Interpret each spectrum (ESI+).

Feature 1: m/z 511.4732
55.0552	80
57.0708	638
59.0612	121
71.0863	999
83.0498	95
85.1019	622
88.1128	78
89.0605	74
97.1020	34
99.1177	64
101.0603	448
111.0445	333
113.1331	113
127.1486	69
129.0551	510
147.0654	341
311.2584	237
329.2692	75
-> The ion is C32H63O4+. Class: Fatty Acyls. Elutes at 1.7 min.
Peak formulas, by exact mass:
55.0552 C4H7+
57.0708 C4H9+
71.0863 C5H11+
83.0498 C5H7O+
85.1019 C6H13+
99.1177 C7H15+
101.0603 C5H9O2+
111.0445 C6H7O2+
113.1331 C8H17+
127.1486 C9H19+
129.0551 C6H9O3+
147.0654 C6H11O4+
311.2584 C19H35O3+
329.2692 C19H37O4+

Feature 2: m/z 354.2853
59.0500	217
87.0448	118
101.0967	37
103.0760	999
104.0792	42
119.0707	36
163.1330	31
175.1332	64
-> Ion C17H40NO6+, likely [M+NH4]+ of C17H36O6; structure open. Class: Organooxygen compounds. Elutes at 1.8 min.
Peak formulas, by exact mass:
59.0500 C3H7O+
87.0448 C4H7O2+
103.0760 C5H11O2+
175.1332 C9H19O3+
Chance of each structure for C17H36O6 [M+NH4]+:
CCCCOCCOCCOCOCCOCCOCCCC 0.42
none of these 0.58

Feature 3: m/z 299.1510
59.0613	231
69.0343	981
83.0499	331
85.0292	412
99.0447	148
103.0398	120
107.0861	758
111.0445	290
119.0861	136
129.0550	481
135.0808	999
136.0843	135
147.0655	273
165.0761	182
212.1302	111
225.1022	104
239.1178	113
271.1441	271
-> Ion C15H23O6+, likely [M+H]+ of C15H22O6; structure open. Elutes at 1.9 min.
Peak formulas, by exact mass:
69.0343 C4H5O+
83.0499 C5H7O+
85.0292 C4H5O2+
99.0447 C5H7O2+
103.0398 C4H7O3+
107.0861 C8H11+
111.0445 C6H7O2+
119.0861 C9H11+
129.0550 C6H9O3+
135.0808 C9H11O+
147.0655 C6H11O4+
165.0761 C6H13O5+
Chance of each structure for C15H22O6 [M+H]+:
Cc1ccc(C2OC(CO)C(O)C(C(O)CO)O2)cc1C 0.11
none of these 0.89

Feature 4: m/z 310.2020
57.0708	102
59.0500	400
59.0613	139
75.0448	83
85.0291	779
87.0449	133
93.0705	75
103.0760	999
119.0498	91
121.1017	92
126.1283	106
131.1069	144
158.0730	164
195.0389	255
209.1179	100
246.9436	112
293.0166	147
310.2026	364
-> acylcarnitine; CAR 10:3; C17H27NO4; [M+H]+. The chain is known only by its carbons and double bonds. Elutes at 1.9 min.
Peak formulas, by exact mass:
57.0708 C4H9+
59.0500 C3H7O+
75.0448 C3H7O2+
85.0291 C4H5O2+
87.0449 C4H7O2+
93.0705 C7H9+
103.0760 C5H11O2+
119.0498 C8H7O+
121.1017 C9H13+
126.1283 C8H16N+
131.1069 C7H15O2+
158.0730 C11H10O+•
209.1179 C12H17O3+
310.2026 C17H28NO4+ (precursor)

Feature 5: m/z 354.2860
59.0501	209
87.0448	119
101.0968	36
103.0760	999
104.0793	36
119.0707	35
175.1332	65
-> Ion C17H40NO6+, likely [M+NH4]+ of C17H36O6; structure open. Class: Organooxygen compounds. Elutes at 2.0 min.
Peak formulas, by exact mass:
59.0501 C3H7O+
87.0448 C4H7O2+
103.0760 C5H11O2+
175.1332 C9H19O3+
Chance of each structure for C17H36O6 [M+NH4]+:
CCCCOCCOCCOCOCCOCCOCCCC 0.42
none of these 0.58

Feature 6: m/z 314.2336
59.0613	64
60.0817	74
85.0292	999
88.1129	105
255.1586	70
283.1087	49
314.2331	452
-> CAR 10:1, C17H31NO4, [M+H]+; acylcarnitine by its class-specific fragments. Elutes at 2.0 min.
Peak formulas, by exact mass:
60.0817 C3H10N+
85.0292 C4H5O2+
88.1129 C5H14N+
255.1586 C14H23O4+ (C3H9N lost)
314.2331 C17H32NO4+ (precursor)

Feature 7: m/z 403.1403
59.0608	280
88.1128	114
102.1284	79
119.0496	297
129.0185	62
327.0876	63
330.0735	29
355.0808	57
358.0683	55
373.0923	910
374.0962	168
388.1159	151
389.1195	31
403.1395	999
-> Ion C21H23O8+, likely [M+H]+ of C21H22O8; structure open. Elutes at 2.0 min.
Peak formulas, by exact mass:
119.0496 C8H7O+
129.0185 C5H5O4+
327.0876 C18H15O6+ (C3H8O2 lost)
355.0808 C19H15O7+ (C2H8O lost)
373.0923 C19H17O8+ (C2H6 lost)
388.1159 C20H20O8+•
403.1395 C21H23O8+ (precursor)
Chance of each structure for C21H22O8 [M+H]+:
Nobiletin, COc1ccc(-c2cc(=O)c3c(OC)c(OC)c(OC)c(OC)c3o2)cc1OC 0.08
2-(2,6-dimethoxyphenyl)-5,6,7,8-tetramethoxychromen-4-one, COc1cccc(OC)c1-c1cc(=O)c2c(OC)c(OC)c(OC)c(OC)c2o1 0.04
COc1ccc(OC)c(-c2cc(=O)c3c(OC)c(OC)c(OC)c(OC)c3o2)c1 0.04
none of these 0.84

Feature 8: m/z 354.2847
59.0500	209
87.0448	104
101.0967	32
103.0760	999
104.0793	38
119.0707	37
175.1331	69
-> Ion C17H40NO6+, likely [M+NH4]+ of C17H36O6; structure open. Class: Organooxygen compounds. Elutes at 2.1 min.
Peak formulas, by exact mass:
59.0500 C3H7O+
87.0448 C4H7O2+
103.0760 C5H11O2+
175.1331 C9H19O3+
Chance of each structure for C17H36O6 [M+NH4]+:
CCCCOCCOCCOCOCCOCCOCCCC 0.42
none of these 0.58

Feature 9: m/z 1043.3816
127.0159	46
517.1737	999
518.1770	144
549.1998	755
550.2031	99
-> Unknown. Elutes at 2.2 min.

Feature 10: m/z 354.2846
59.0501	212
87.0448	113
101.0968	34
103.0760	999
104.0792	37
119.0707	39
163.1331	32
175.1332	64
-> Ion C17H40NO6+, likely [M+NH4]+ of C17H36O6; structure open. Class: Organooxygen compounds. Elutes at 2.3 min.
Peak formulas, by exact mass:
59.0501 C3H7O+
87.0448 C4H7O2+
103.0760 C5H11O2+
175.1332 C9H19O3+
Chance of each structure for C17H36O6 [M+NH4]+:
CCCCOCCOCCOCOCCOCCOCCCC 0.42
none of these 0.58

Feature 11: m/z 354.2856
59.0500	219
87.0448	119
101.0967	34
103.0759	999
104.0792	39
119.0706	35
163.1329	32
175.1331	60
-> Ion C17H40NO6+, likely [M+NH4]+ of C17H36O6; structure open. Elutes at 2.4 min.
Peak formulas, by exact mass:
59.0500 C3H7O+
87.0448 C4H7O2+
103.0759 C5H11O2+
175.1331 C9H19O3+
Chance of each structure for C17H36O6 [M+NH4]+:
CCCCOCCOCCOCOCCOCCOCCCC 0.42
none of these 0.58

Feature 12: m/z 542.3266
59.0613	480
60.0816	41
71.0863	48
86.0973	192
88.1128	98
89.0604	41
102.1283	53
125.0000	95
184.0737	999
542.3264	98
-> Level 3: LPC 20:5 | C28H48NO7P | [M+H]+. Elutes at 2.6 min.
Peak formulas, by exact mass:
60.0816 C3H10N+
71.0863 C5H11+
86.0973 C5H12N+
88.1128 C5H14N+
102.1283 C6H16N+
125.0000 C2H6O4P+
184.0737 C5H15NO4P+
542.3264 C28H49NO7P+ (precursor)

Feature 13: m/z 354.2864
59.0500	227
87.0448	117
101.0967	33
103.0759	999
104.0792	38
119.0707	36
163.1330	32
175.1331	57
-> Ion C17H40NO6+, likely [M+NH4]+ of C17H36O6; structure open. Class: Organooxygen compounds. Elutes at 2.6 min.
Peak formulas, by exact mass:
59.0500 C3H7O+
87.0448 C4H7O2+
103.0759 C5H11O2+
175.1331 C9H19O3+
Chance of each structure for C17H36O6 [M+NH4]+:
CCCCOCCOCCOCOCCOCCOCCCC 0.42
none of these 0.58

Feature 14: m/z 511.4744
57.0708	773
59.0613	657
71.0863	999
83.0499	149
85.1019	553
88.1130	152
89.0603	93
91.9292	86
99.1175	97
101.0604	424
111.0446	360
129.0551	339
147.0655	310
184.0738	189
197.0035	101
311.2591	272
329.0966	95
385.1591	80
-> The ion is C32H63O4+. Elutes at 2.6 min.
Peak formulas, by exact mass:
57.0708 C4H9+
71.0863 C5H11+
83.0499 C5H7O+
85.1019 C6H13+
99.1175 C7H15+
101.0604 C5H9O2+
111.0446 C6H7O2+
129.0551 C6H9O3+
147.0655 C6H11O4+
311.2591 C19H35O3+

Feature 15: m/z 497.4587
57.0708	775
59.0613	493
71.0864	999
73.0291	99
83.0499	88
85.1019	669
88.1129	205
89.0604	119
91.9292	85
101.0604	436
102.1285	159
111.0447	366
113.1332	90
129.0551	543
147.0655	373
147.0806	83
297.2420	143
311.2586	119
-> The ion is C31H61O4+. Class: Fatty Acyls. Elutes at 2.7 min.
Peak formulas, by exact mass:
57.0708 C4H9+
71.0864 C5H11+
73.0291 C3H5O2+
83.0499 C5H7O+
85.1019 C6H13+
101.0604 C5H9O2+
111.0447 C6H7O2+
113.1332 C8H17+
129.0551 C6H9O3+
147.0655 C6H11O4+
147.0806 C10H11O+
297.2420 C18H33O3+
311.2586 C19H35O3+

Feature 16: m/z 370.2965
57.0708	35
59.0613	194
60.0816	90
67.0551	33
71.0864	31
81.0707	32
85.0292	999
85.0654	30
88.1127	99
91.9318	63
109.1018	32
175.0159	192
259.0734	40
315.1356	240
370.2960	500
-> The ion is C21H40NO4+. Class: Fatty Acyls. Elutes at 2.7 min.
Peak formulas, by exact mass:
60.0816 C3H10N+
85.0292 C4H5O2+
88.1127 C5H14N+
370.2960 C21H40NO4+ (precursor)

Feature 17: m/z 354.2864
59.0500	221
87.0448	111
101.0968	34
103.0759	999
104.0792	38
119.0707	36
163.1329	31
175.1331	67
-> Ion C17H40NO6+, likely [M+NH4]+ of C17H36O6; structure open. Class: Organooxygen compounds. Elutes at 2.7 min.
Peak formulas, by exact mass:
59.0500 C3H7O+
87.0448 C4H7O2+
103.0759 C5H11O2+
175.1331 C9H19O3+
Chance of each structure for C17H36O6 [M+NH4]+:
CCCCOCCOCCOCOCCOCCOCCCC 0.42
none of these 0.58

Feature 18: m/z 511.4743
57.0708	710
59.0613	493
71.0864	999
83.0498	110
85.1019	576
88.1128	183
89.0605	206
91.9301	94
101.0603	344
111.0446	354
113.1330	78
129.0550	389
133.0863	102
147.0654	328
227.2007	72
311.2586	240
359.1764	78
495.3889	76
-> The ion is C32H63O4+. Elutes at 2.7 min.
Peak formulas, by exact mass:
57.0708 C4H9+
71.0864 C5H11+
83.0498 C5H7O+
85.1019 C6H13+
101.0603 C5H9O2+
111.0446 C6H7O2+
113.1330 C8H17+
129.0550 C6H9O3+
147.0654 C6H11O4+
227.2007 C14H27O2+
311.2586 C19H35O3+

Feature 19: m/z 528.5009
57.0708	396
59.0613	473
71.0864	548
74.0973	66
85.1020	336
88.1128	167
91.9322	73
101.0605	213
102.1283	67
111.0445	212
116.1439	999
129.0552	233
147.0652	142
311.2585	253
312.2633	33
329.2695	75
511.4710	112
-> The ion is C32H66NO4+. Class: Fatty Acyls. Elutes at 2.8 min.
Peak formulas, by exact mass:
57.0708 C4H9+
71.0864 C5H11+
85.1020 C6H13+
101.0605 C5H9O2+
111.0445 C6H7O2+
129.0552 C6H9O3+
147.0652 C6H11O4+
329.2695 C19H37O4+

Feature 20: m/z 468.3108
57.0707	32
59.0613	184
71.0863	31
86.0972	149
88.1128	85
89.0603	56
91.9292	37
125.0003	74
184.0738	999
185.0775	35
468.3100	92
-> Tentative: LPC 14:0 (C22H46NO7P, [M+H]+). Class: lysophosphatidylcholine. Elutes at 2.8 min.
Peak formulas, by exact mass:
71.0863 C5H11+
86.0972 C5H12N+
125.0003 C2H6O4P+
184.0738 C5H15NO4P+
468.3100 C22H47NO7P+ (precursor)

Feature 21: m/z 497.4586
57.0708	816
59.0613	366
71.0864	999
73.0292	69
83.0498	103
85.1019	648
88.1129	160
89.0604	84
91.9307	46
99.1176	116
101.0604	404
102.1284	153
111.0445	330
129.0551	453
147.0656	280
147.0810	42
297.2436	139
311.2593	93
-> The ion is C31H61O4+. Class: Fatty Acyls. Elutes at 2.8 min.
Peak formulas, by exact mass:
57.0708 C4H9+
71.0864 C5H11+
73.0292 C3H5O2+
83.0498 C5H7O+
85.1019 C6H13+
99.1176 C7H15+
101.0604 C5H9O2+
111.0445 C6H7O2+
129.0551 C6H9O3+
147.0656 C6H11O4+
147.0810 C10H11O+
297.2436 C18H33O3+
311.2593 C19H35O3+

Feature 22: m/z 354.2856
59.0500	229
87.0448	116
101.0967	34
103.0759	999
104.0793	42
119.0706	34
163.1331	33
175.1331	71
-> Ion C17H40NO6+, likely [M+NH4]+ of C17H36O6; structure open. Class: Organooxygen compounds. Elutes at 2.9 min.
Peak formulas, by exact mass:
59.0500 C3H7O+
87.0448 C4H7O2+
103.0759 C5H11O2+
175.1331 C9H19O3+
Chance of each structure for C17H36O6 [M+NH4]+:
CCCCOCCOCCOCOCCOCCOCCCC 0.42
none of these 0.58

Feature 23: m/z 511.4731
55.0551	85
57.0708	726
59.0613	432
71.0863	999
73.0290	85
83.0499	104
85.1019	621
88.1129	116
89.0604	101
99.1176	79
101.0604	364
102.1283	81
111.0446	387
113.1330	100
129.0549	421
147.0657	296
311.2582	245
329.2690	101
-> The ion is C32H63O4+. Class: Fatty Acyls. Elutes at 2.9 min.
Peak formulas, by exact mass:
55.0551 C4H7+
57.0708 C4H9+
71.0863 C5H11+
73.0290 C3H5O2+
83.0499 C5H7O+
85.1019 C6H13+
99.1176 C7H15+
101.0604 C5H9O2+
111.0446 C6H7O2+
113.1330 C8H17+
129.0549 C6H9O3+
147.0657 C6H11O4+
311.2582 C19H35O3+
329.2690 C19H37O4+

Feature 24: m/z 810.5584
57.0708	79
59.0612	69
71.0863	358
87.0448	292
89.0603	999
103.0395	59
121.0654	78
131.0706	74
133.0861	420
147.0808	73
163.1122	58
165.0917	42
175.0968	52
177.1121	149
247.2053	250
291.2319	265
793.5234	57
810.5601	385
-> Ion C41H80NO14+, likely [M+NH4]+ of C41H76O14; structure open. Class: Phenol ethers. Elutes at 2.9 min.
Peak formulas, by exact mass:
57.0708 C4H9+
71.0863 C5H11+
87.0448 C4H7O2+
89.0603 C4H9O2+
103.0395 C4H7O3+
121.0654 C8H9O+
131.0706 C6H11O3+
133.0861 C6H13O3+
147.0808 C10H11O+
163.1122 C11H15O+
165.0917 C10H13O2+
175.0968 C8H15O4+
177.1121 C8H17O4+
247.2053 C17H27O+
291.2319 C19H31O2+
810.5601 C41H80NO14+ (precursor)
Chance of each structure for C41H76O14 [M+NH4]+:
CCCCCCCCCc1ccc(OCCOCCOCCOCCOCCOCCOCCOCCOCCOCCOCCOCCOCCO)cc1 0.46
CCCCCCC(C)(C)c1ccc(OCCOCCOCCOCCOCCOCCOCCOCCOCCOCCOCCOCCOCCO)cc1 0.07
CCC(C)CCC(CC)c1ccc(OCCOCCOCCOCCOCCOCCOCCOCCOCCOCCOCCOCCOCCO)cc1 0.05
CCCCCC(C)(CC)c1ccc(OCCOCCOCCOCCOCCOCCOCCOCCOCCOCCOCCOCCOCCO)cc1 0.04
none of these 0.38

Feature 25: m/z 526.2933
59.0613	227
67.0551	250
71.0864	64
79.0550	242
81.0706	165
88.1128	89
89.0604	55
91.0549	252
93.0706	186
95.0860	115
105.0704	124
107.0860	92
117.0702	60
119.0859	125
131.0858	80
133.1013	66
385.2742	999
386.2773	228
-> lysophosphatidylethanolamine; LPE 22:6; C27H44NO7P; [M+H]+. Elutes at 2.9 min.
Peak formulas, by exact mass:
67.0551 C5H7+
71.0864 C5H11+
79.0550 C6H7+
81.0706 C6H9+
88.1128 C5H14N+
91.0549 C7H7+
93.0706 C7H9+
95.0860 C7H11+
105.0704 C8H9+
107.0860 C8H11+
117.0702 C9H9+
119.0859 C9H11+
131.0858 C10H11+
133.1013 C10H13+

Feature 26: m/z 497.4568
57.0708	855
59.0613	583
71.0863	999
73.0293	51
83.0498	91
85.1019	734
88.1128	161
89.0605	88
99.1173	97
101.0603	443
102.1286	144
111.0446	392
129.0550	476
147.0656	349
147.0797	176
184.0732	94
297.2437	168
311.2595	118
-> The ion is C31H61O4+. Class: Fatty Acyls. Elutes at 3.0 min.
Peak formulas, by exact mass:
57.0708 C4H9+
71.0863 C5H11+
73.0293 C3H5O2+
83.0498 C5H7O+
85.1019 C6H13+
99.1173 C7H15+
101.0603 C5H9O2+
111.0446 C6H7O2+
129.0550 C6H9O3+
147.0656 C6H11O4+
297.2437 C18H33O3+
311.2595 C19H35O3+

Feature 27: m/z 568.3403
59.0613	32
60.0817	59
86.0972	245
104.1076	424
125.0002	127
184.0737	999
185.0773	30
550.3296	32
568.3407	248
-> lysophosphatidylcholine; LPC 22:6; C30H50NO7P; [M+H]+. Elutes at 3.0 min.
Peak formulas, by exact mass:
60.0817 C3H10N+
86.0972 C5H12N+
104.1076 C5H14NO+
125.0002 C2H6O4P+
184.0737 C5H15NO4P+
568.3407 C30H51NO7P+ (precursor)

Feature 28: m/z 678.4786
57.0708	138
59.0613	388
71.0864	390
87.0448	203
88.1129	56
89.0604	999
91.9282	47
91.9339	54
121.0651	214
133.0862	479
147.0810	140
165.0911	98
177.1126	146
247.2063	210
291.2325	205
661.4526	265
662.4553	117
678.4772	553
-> The ion is C35H68NO11+. Class: Phenol ethers. Elutes at 3.0 min.
Peak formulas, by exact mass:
57.0708 C4H9+
71.0864 C5H11+
87.0448 C4H7O2+
89.0604 C4H9O2+
121.0651 C8H9O+
133.0862 C6H13O3+
147.0810 C10H11O+
165.0911 C10H13O2+
177.1126 C8H17O4+
247.2063 C17H27O+
291.2325 C19H31O2+
661.4526 C35H65O11+ (NH3 lost)
678.4772 C35H68NO11+ (precursor)

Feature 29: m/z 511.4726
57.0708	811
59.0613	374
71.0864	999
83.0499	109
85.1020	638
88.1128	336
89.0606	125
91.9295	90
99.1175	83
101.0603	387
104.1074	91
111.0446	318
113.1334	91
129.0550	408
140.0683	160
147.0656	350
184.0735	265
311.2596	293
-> The ion is C32H63O4+. Class: Fatty Acyls. Elutes at 3.0 min.
Peak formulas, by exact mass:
57.0708 C4H9+
71.0864 C5H11+
83.0499 C5H7O+
85.1020 C6H13+
99.1175 C7H15+
101.0603 C5H9O2+
111.0446 C6H7O2+
113.1334 C8H17+
129.0550 C6H9O3+
147.0656 C6H11O4+
311.2596 C19H35O3+

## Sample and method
Organism: Homo sapiens
Acquired on: Q-Exactive
Preparation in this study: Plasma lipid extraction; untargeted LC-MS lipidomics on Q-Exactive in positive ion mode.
Material: plasma
Clinical group: early-stage lung cancer
Method: positive mode LC-MS, Q-Exactive
Dataset: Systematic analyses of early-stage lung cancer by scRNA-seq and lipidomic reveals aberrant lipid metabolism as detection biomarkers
